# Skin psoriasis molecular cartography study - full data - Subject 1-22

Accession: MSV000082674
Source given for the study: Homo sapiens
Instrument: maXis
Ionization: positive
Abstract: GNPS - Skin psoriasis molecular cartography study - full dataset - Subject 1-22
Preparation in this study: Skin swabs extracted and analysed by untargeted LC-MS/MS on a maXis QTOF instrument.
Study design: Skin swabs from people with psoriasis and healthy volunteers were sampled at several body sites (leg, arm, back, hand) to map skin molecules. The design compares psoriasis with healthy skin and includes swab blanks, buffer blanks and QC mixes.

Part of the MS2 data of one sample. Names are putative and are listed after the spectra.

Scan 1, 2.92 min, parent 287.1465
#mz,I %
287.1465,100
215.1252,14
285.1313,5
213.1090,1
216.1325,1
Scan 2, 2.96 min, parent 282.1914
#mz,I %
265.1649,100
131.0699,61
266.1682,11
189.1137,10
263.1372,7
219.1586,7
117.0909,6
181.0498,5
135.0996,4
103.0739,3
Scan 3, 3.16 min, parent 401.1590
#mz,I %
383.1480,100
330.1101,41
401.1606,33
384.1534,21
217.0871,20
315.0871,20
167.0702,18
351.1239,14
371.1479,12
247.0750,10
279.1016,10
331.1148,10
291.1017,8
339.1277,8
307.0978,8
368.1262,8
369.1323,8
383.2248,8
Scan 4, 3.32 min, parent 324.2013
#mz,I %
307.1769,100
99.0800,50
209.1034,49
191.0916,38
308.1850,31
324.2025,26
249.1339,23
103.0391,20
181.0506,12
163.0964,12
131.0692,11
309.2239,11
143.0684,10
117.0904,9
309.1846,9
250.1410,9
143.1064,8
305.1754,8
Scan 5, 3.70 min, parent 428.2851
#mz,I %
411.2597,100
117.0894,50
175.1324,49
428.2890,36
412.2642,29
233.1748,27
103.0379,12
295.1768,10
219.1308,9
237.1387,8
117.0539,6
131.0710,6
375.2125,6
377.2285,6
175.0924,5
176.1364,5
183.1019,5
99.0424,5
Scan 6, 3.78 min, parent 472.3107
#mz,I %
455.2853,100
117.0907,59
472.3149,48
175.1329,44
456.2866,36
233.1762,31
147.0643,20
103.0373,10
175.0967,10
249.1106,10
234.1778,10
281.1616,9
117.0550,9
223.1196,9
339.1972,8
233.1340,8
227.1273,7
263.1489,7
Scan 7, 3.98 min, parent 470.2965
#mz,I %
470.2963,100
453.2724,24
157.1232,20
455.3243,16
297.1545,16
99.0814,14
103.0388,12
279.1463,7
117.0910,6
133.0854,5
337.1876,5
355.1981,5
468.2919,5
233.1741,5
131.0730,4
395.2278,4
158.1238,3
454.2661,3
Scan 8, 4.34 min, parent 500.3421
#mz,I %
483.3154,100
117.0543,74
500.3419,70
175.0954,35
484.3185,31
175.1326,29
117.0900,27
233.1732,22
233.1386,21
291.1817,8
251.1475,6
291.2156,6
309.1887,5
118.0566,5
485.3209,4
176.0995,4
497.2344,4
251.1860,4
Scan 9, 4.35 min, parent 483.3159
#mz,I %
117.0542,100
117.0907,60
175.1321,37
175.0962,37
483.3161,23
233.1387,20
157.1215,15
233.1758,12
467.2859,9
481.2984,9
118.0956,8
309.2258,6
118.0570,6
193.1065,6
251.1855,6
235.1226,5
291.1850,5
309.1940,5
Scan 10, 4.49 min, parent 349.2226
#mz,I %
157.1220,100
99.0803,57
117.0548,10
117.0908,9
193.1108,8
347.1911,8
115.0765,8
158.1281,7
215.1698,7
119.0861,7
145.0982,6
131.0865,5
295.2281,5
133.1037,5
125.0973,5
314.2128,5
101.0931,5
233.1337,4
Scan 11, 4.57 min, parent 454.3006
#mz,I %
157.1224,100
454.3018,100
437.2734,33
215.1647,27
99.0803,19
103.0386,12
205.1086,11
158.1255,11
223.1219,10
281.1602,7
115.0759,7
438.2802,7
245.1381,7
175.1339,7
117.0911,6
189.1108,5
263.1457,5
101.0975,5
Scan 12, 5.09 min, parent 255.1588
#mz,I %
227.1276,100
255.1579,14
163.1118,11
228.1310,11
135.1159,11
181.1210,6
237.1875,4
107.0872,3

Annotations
1 (287.1465): Ion C12H24NaO6+, likely [M+Na]+ of C12H24O6; structure open. Class: Carboxylic acids and derivatives.
Candidates for C12H24O6 [M+Na]+, with the chance of each: 3-[2-[2-(2-propoxyethoxy)ethoxy]ethoxy]propanoic acid, CCCOCCOCCOCCOCCC(=O)O 26%; CC(O)COC(C)COC(C)COC(C)C(=O)O (in silico) 5%; not listed 69%
Fragment ions: 213.1090: C9H18NaO4+; 215.1252: C9H20NaO4+; 287.1465: C12H24NaO6+ precursor
2 (282.1914): Ion C12H28NO6+, likely [M+NH4]+ of C12H24O6; structure open.
Candidates for C12H24O6 [M+NH4]+, with the chance of each: CC(O)COC(C)COC(C)COC(C)C(=O)O (in silico) 14%; not listed 86%
Fragment ions: 117.0909: C6H13O2+; 131.0699: C6H11O3+; 219.1586: C11H23O4+; 265.1649: C12H25O6+
3 (401.1590): Composition C22H25O7+; not identified further.
Fragment ions: 167.0702: C9H11O3+; 217.0871: C13H13O3+; 279.1016: C18H15O3+; 291.1017: C19H15O3+; 307.0978: C19H15O4+; 315.0871: C17H15O6+; 330.1101: C18H18O6+•; 351.1239: C21H19O5+; 369.1323: C21H21O6+; 371.1479: C21H23O6+; 383.1480: C22H23O6+; 401.1606: C22H25O7+ precursor
4 (324.2013): Ion C14H30NO7+, likely [M+NH4]+ of C14H26O7; structure open.
Candidates for C14H26O7 [M+NH4]+, with the chance of each: C=CCOCC(C)OCCOCCOCCOCC(=O)O (in silico) 14%; not listed 86%
Fragment ions: 99.0800: C6H11O+; 103.0391: C4H7O3+; 117.0904: C6H13O2+; 131.0692: C6H11O3+; 143.1064: C8H15O2+; 163.0964: C7H15O4+; 191.0916: C8H15O5+; 209.1034: C8H17O6+; 249.1339: C11H21O6+; 307.1769: C14H27O7+; 324.2025: C14H30NO7+ precursor
5 (428.2851): Ion C19H42NO9+, likely [M+NH4]+ of C19H38O9; structure open.
Fragment ions: 103.0379: C4H7O3+; 117.0539: C5H9O3+; 131.0710: C6H11O3+; 175.1324: C9H19O3+; 183.1019: C10H15O3+; 233.1748: C12H25O4+; 411.2597: C19H39O9+; 428.2890: C19H42NO9+ precursor
6 (472.3107): Ion C21H46NO10+, likely [M+NH4]+ of C21H42O10; structure open.
Fragment ions: 117.0550: C5H9O3+; 117.0907: C6H13O2+; 147.0643: C6H11O4+; 175.0967: C8H15O4+; 175.1329: C9H19O3+; 227.1273: C12H19O4+; 233.1340: C18H17+; 233.1762: C12H25O4+; 249.1106: C14H17O4+; 455.2853: C21H43O10+; 472.3149: C21H46NO10+ precursor
7 (470.2965): Composition C21H44NO10+; not identified further.
Fragment ions: 99.0814: C6H11O+; 103.0388: C4H7O3+; 117.0910: C6H13O2+; 133.0854: C6H13O3+; 157.1232: C9H17O2+; 233.1741: C12H25O4+; 297.1545: C12H25O8+; 395.2278: C18H35O9+; 453.2724: C21H41O10+; 454.2661: C20H40NO10+; 470.2963: C21H44NO10+ precursor
8 (500.3421): Composition C23H50NO10+; not identified further. This ion alone may not settle the call.
Fragment ions: 117.0543: C5H9O3+; 117.0900: C6H13O2+; 175.0954: C8H15O4+; 175.1326: C9H19O3+; 233.1386: C11H21O5+; 233.1732: C12H25O4+; 251.1475: C11H23O6+; 251.1860: C12H27O5+; 291.2156: C15H31O5+; 309.1887: C14H29O7+; 483.3154: C23H47O10+; 500.3419: C23H50NO10+ precursor
9 (483.3159): Ion C23H47O10+, likely [M+H]+ of C23H46O10; structure open.
Candidates for C23H46O10 [M+H]+, with the chance of each: CC(O)COC(C)COC(C)COC(C)COC(C)COC(C)COC(C)COCC(=O)O (in silico) 6%; CC(CO)OCC(C)OCC(C)OCC(C)OCC(C)OCC(C)OCC(C)OCC(=O)O (in silico) 4%; not listed 90%
Fragment ions: 117.0542: C5H9O3+; 117.0907: C6H13O2+; 157.1215: C9H17O2+; 175.0962: C8H15O4+; 175.1321: C9H19O3+; 193.1065: C8H17O5+; 233.1387: C11H21O5+; 233.1758: C12H25O4+; 251.1855: C12H27O5+; 309.2258: C15H33O6+; 467.2859: C22H43O10+; 483.3161: C23H47O10+ precursor
10 (349.2226): Composition C17H33O7+; not identified further. This ion alone may not settle the call.
Fragment ions: 99.0803: C6H11O+; 117.0548: C5H9O3+; 117.0908: C6H13O2+; 119.0861: C9H11+; 131.0865: C10H11+; 157.1220: C9H17O2+
11 (454.3006): Ion C21H44NO9+, likely [M+NH4]+ of C21H40O9; structure open.
Fragment ions: 99.0803: C6H11O+; 103.0386: C4H7O3+; 115.0759: C6H11O2+; 117.0911: C6H13O2+; 157.1224: C9H17O2+; 175.1339: C9H19O3+; 189.1108: C9H17O4+; 205.1086: C12H15NO2+•; 215.1647: C12H23O3+; 245.1381: C12H21O5+; 281.1602: C12H25O7+; 437.2734: C21H41O9+; 454.3018: C21H44NO9+ precursor
12 (255.1588): Ion C14H23O4+, likely [M+H]+ of C14H22O4; structure open.
Fragment ions: 135.1159: C10H15+; 163.1118: C11H15O+; 181.1210: C11H17O2+; 227.1276: C12H19O4+; 255.1579: C14H23O4+ precursor
